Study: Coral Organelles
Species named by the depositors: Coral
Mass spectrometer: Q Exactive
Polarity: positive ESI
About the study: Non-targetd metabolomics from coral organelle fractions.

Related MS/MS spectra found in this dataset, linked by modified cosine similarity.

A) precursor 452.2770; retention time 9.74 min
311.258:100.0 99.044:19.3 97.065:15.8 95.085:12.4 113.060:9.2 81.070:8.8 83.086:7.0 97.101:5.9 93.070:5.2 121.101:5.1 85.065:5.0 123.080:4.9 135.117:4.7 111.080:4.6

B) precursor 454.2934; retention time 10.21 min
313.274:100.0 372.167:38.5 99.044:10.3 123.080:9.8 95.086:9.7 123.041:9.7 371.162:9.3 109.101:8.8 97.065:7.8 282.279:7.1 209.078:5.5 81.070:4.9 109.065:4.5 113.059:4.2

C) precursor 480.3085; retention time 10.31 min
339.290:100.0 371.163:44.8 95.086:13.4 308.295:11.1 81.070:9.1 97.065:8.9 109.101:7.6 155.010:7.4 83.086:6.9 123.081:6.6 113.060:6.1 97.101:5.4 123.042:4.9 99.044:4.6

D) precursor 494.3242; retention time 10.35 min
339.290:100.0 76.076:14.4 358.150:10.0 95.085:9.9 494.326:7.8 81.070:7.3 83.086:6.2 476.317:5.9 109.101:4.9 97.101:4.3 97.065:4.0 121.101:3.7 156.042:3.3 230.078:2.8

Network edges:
C - B: 26.015 (+C2H2)
D - C: 14.016 (+CH2)
C - A: 28.031 (+C2H4)

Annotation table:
C: Lipid: LPE 18:1 (C23H46NO7P, [M+H]+).
B: LPE 16:0, C21H44NO7P, [M+H]+; lysophosphatidylethanolamine by its class-specific fragments.
D: C24H49NO7P+; most likely C24H48NO7P as [M+H]+. No structure assigned. Class: Glycerophospholipids.
A: Fragments are those of a lysophosphatidylethanolamine. Mass fits LPE 16:1, C21H42NO7P, as [M+H]+.
